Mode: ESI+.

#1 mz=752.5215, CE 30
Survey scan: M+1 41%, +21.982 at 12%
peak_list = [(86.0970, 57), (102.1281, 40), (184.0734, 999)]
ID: PC 34:5, C42H74NO8P, [M+H]+; phosphatidylcholine by its class-specific fragments. Sum composition; the individual chains are not resolved. Eluted at 918 s.
Assigned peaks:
- 86.0970 C5H12N+
- 102.1281 C6H16N+
- 184.0734 C5H15NO4P+

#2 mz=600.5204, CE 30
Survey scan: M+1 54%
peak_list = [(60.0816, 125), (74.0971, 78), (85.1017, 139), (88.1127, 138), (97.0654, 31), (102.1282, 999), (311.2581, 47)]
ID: Level 4: C35H70NO6+. Eluted at 946 s.
Assigned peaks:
- 85.1017 C6H13+
- 311.2581 C19H35O3+

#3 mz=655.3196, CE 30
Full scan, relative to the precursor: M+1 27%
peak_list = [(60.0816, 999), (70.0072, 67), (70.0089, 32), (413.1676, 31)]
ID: Unknown. Eluted at 939 s.

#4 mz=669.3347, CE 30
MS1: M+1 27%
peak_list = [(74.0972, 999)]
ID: No confident match or formula. Eluted at 939 s.

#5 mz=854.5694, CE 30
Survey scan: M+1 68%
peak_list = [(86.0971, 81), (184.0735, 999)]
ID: Lipid: PC 42:10 (C50H80NO8P, [M+H]+). Eluted at 926 s.
Assigned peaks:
- 86.0971 C5H12N+
- 184.0735 C5H15NO4P+

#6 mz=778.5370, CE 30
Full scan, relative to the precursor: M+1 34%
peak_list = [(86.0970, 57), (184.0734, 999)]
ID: PC 36:6, C44H76NO8P, [M+H]+; phosphatidylcholine by its class-specific fragments. Eluted at 921 s.
Assigned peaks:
- 86.0970 C5H12N+
- 184.0734 C5H15NO4P+

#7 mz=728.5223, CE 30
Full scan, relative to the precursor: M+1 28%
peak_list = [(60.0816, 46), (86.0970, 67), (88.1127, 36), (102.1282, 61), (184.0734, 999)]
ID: Lipid: PC 32:3 (C40H74NO8P, [M+H]+). Eluted at 921 s.
Assigned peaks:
- 60.0816 C3H10N+
- 86.0970 C5H12N+
- 102.1282 C6H16N+
- 184.0734 C5H15NO4P+

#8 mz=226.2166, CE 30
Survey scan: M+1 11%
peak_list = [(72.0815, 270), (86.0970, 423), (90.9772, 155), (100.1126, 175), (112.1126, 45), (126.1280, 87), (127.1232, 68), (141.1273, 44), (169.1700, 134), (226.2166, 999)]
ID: The ion is C14H28NO+. Eluted at 943 s.
Assigned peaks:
- 72.0815 C4H10N+
- 86.0970 C5H12N+
- 100.1126 C6H14N+
- 112.1126 C7H14N+
- 126.1280 C8H16N+
- 141.1273 C9H17O+
- 226.2166 precursor

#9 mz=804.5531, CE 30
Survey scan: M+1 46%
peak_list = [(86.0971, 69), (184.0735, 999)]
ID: Likely formula C46H78NO8P ([M+H]+, ion C46H79NO8P+). Eluted at 942 s.
Assigned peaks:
- 86.0971 C5H12N+
- 184.0735 C5H15NO4P+

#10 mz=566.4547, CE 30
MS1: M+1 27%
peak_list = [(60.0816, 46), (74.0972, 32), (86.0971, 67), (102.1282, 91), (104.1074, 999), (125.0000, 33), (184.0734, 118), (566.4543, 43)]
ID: The ion is C30H65NO6P+. Eluted at 926 s.
Assigned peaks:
- 60.0816 C3H10N+
- 86.0971 C5H12N+
- 102.1282 C6H16N+
- 104.1074 C5H14NO+
- 184.0734 C5H15NO4P+
- 566.4543 precursor

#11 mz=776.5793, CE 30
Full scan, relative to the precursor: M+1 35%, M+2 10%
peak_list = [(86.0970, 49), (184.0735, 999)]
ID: The ion is C42H83NO9P+. Eluted at 923 s.
Assigned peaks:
- 86.0970 C5H12N+
- 184.0735 C5H15NO4P+

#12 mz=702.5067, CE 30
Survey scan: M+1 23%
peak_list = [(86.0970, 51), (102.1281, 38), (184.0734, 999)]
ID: Lipid: PC 30:2 (C38H72NO8P, [M+H]+). Sum composition; the individual chains are not resolved. Eluted at 930 s.
Assigned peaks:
- 86.0970 C5H12N+
- 184.0734 C5H15NO4P+

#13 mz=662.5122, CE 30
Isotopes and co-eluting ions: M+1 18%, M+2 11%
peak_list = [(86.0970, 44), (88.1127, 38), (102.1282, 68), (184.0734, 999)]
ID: ether phosphatidylcholine; PC O-28:1; C36H72NO7P; [M+H]+. Sum composition; the individual chains are not resolved. Eluted at 949 s.
Assigned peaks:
- 86.0970 C5H12N+
- 102.1282 C6H16N+
- 184.0734 C5H15NO4P+

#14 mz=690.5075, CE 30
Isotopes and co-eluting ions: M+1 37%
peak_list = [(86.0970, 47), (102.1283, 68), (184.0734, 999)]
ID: [M+H]+ of PC 29:1, C37H72NO8P (rule-based lipid annotation). Sum composition; the individual chains are not resolved. Eluted at 946 s.
Assigned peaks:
- 86.0970 C5H12N+
- 102.1283 C6H16N+
- 184.0734 C5H15NO4P+

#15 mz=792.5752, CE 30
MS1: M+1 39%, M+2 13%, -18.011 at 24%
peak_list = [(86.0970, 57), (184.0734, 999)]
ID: Lipid PC 34:1;O2 (C42H82NO10P, [M+H]+); chains and positions are not fixed. Eluted at 917 s.
Assigned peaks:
- 86.0970 C5H12N+
- 184.0734 C5H15NO4P+

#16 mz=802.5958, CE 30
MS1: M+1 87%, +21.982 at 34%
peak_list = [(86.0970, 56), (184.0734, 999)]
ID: Lipid PC 36:2;O (C44H84NO9P, [M+H]+); chains and positions are not fixed. Eluted at 912 s.
Assigned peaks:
- 86.0970 C5H12N+
- 184.0734 C5H15NO4P+

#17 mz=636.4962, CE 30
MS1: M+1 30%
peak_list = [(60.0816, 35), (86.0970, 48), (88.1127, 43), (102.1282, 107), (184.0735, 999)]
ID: Likely formula C34H70NO7P ([M+H]+, ion C34H71NO7P+). Eluted at 948 s.
Assigned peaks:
- 86.0970 C5H12N+
- 88.1127 C5H14N+
- 102.1282 C6H16N+
- 184.0735 C5H15NO4P+

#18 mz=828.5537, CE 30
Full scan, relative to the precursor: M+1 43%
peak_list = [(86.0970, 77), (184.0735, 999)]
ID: Lipid: PC 40:9 (C48H78NO8P, [M+H]+). Only the total of carbons and double bonds is known. Eluted at 915 s.
Assigned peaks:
- 86.0970 C5H12N+
- 184.0735 C5H15NO4P+

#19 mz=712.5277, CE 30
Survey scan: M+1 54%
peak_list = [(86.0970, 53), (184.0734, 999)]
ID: ether phosphatidylcholine; PC O-32:4; C40H74NO7P; [M+H]+. Eluted at 946 s.
Assigned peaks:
- 86.0970 C5H12N+
- 184.0734 C5H15NO4P+

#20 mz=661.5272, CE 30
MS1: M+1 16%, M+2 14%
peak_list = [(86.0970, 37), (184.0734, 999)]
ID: Likely formula C36H73N2O6P ([M+H]+, ion C36H74N2O6P+). Class: Sphingolipids. Eluted at 930 s.
Assigned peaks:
- 184.0734 C5H15NO4P+

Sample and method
Species: Homo sapiens
Mass spectrometer: Thermo Q Exactive Orbitrap
Material: pancreatic cancer cells
Strain: MiaPaCa-2
Extract: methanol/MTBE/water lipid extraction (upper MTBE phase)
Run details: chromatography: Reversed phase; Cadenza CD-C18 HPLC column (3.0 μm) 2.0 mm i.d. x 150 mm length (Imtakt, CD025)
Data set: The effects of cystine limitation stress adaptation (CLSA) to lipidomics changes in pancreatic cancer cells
